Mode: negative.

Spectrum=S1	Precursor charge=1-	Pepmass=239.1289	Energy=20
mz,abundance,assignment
195.1385,10000,C12H19O2- (CO2 lost)
154.0630,3765,C8H10O3-•
101.0604,1697,C5H9O2- (C8H10O2 lost)
167.1436,895,C11H19O- (C2O3 lost)
102.9565,673,
111.0812,326,
182.0579,305,
239.1283,287,C13H19O4- (precursor)
109.0657,228,
198.9986,200,
178.9924,151,
44.9979,140,
170.9872,134,
132.9904,121,
END
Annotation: Ion C13H19O4-, likely [M-H]- of C13H20O4; structure open. RT 13.4 min.
Candidates for C13H20O4 [M-H]-, with the chance of each: CC(C)CC(=O)C1=C(O)C(CC(C)C)OC1=O (0.07); CC(C)(C)C(=O)C1(O)OC(=O)C=C1C(C)(C)C (in silico) (0.07); none of these (0.86)

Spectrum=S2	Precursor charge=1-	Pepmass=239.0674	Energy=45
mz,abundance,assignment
207.0406,10000,C9H7N2O4- (CH4O lost)
104.9955,4373,
151.0759,3367,C9H11O2- (CN2O3 lost)
57.0343,2844,C3H5O- (C7H6N2O4 lost)
45.9931,2766,
92.9955,2681,
239.0667,2595,C10H11N2O5- (precursor)
123.0323,2393,C6H5NO2-•
44.9979,1802,CHO2- (C9H10N2O3 lost)
132.9901,1757,
108.9902,1699,
154.9925,1477,
179.0706,1445,
67.9684,1288,
115.0000,1247,
164.0712,1174,C9H10NO2- (CHNO3 lost)
116.9957,1103,
177.0423,1049,C9H7NO3-•
190.9919,1015,
65.9206,980,
128.9960,980,
68.9955,963,
170.9870,950,
74.9905,912,
104.9191,909,
END
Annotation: Ion C10H11N2O5-, likely [M-H]- of C10H12N2O5; structure open. RT 14.1 min.
Candidates for C10H12N2O5 [M-H]-, with the chance of each: Dinoterb, CC(C)(C)c1cc([N+](=O)[O-])cc([N+](=O)[O-])c1O (0.05); Dinoseb, CCC(C)c1cc([N+](=O)[O-])cc([N+](=O)[O-])c1O (0.04); 4-tert-butyl-2,6-dinitrophenol, CC(C)(C)c1cc([N+](=O)[O-])c(O)c([N+](=O)[O-])c1 (0.04); none of these (0.87)

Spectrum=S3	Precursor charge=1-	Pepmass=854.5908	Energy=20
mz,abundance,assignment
794.5681,10000,C45H81NO8P- (C2H4O2 lost)
303.2325,3860,C20H31O2-
305.2480,1982,C20H33O2-
283.2634,936,C18H35O2-
281.2477,770,C18H33O2-
116.9281,638,
795.5712,499,
508.3397,426,C25H51NO7P-
255.2325,402,C16H31O2-
112.9852,373,
331.2634,273,
506.3243,261,
304.2356,258,
854.5874,245,C47H85NO10P- (precursor)
793.5591,189,
144.9230,186,
794.6556,181,
279.2320,161,
94.9946,145,
100.9332,120,
824.4008,102,
END
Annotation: [M+HCOO]- of PC 38:4, C46H84NO8P (rule-based lipid annotation). RT 14.2 min.

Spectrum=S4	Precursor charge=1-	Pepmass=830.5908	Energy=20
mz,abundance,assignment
770.5676,10000,C43H81NO8P- (C2H4O2 lost)
281.2477,4971,C18H33O2-
279.2321,1543,C18H31O2-
771.5718,715,
116.9283,417,
283.2636,396,
255.2325,338,
280.2357,335,
506.3234,319,
112.9853,312,
769.5571,226,
282.2510,224,
830.5891,190,C45H85NO10P- (precursor)
306.2526,149,
770.4805,148,
144.9230,111,
508.3383,109,
END
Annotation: Level 3: PC 18:1_18:1 | C44H84NO8P | [M+HCOO]-. RT 14.3 min.

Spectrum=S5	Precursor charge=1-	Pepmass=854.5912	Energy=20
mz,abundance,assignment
794.5679,10000,C45H81NO8P- (C2H4O2 lost)
303.2323,4077,C20H31O2-
305.2480,2006,C20H33O2-
283.2632,1033,C18H35O2-
281.2477,980,C18H33O2-
795.5717,623,
508.3387,396,
255.2322,386,
304.2357,283,
112.9851,243,
116.9281,231,
506.3229,195,
331.2638,183,
794.6553,166,
854.5880,140,C47H85NO10P- (precursor)
279.2307,119,
561.1110,105,
793.5571,105,
94.9948,105,
778.5650,100,
END
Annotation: Level 3: PC 38:4 | C46H84NO8P | [M+HCOO]-. Sum composition; the individual chains are not resolved. RT 14.7 min.

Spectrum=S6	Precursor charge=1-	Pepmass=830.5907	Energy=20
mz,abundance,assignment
770.5668,10000,C43H81NO8P- (C2H4O2 lost)
281.2475,4819,C18H33O2-
279.2319,1490,C18H31O2-
771.5708,722,
283.2629,363,
280.2354,363,
506.3235,343,
255.2322,303,
769.5538,301,
112.9853,299,
282.2508,266,
116.9284,246,
830.5895,233,C45H85NO10P- (precursor)
488.3146,163,
306.2500,123,
END
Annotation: Fragments are those of a phosphatidylcholine. Mass fits PC 18:1_18:1, C44H84NO8P, as [M+HCOO]-. Chain lengths come from the fragments; sn-positions and double-bond positions are open. RT 14.7 min.

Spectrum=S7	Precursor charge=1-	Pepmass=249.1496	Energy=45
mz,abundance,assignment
205.1592,10000,C14H21O- (CO2 lost)
44.9978,1793,CHO2-
116.9954,1573,
92.9955,1124,
249.1496,737,C15H21O3- (precursor)
140.9954,709,
68.9955,419,
92.9198,351,
161.0019,303,
178.9926,297,
99.0050,276,
189.1282,273,
79.9571,241,
101.0205,238,
108.9903,232,
144.9905,231,
70.9936,230,
104.9954,228,
94.9936,194,
120.9905,183,
78.9986,179,
94.0486,171,
65.0032,170,
68.8944,170,
END
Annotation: Ion C15H21O3-, likely [M-H]- of C15H22O3; structure open. RT 14.8 min.

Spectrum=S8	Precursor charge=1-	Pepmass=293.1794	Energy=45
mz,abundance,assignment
96.9598,10000,HO4S- (C14H28 lost)
92.9954,194,
293.1787,139,C14H29O4S- (precursor)
79.9571,107,
END
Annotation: Ion C14H29O4S-, likely [M-H]- of C14H30O4S; structure open. Class: Organic sulfuric acids and derivatives. RT 15.1 min.
Candidates for C14H30O4S [M-H]-, with the chance of each: sodium-tetradecyl-sulfate, CCCCC(CC)CCC(CC(C)C)OS(=O)(=O)O (0.41); Myristyl sulfate, CCCCCCCCCCCCCCOS(=O)(=O)O (0.07); 7-methyltridecyl hydrogen sulfate, CCCCCCC(C)CCCCCCOS(=O)(=O)O (0.05); 12-methyltridecyl hydrogen sulfate, CC(C)CCCCCCCCCCCOS(=O)(=O)O (0.04); tetradecan-2-yl hydrogen sulfate, CCCCCCCCCCCCC(C)OS(=O)(=O)O (0.03); none of these (0.40)

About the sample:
Organism: Homo sapiens
Instrument: Thermo Orbitrap Fusion Lumos Tribrid
Preparation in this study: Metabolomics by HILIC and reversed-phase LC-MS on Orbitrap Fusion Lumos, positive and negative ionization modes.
Treatment: rapamycin (mTOR inhibitor)
Method: reversed-phase negative mode
Material: CAR-T cells
Health: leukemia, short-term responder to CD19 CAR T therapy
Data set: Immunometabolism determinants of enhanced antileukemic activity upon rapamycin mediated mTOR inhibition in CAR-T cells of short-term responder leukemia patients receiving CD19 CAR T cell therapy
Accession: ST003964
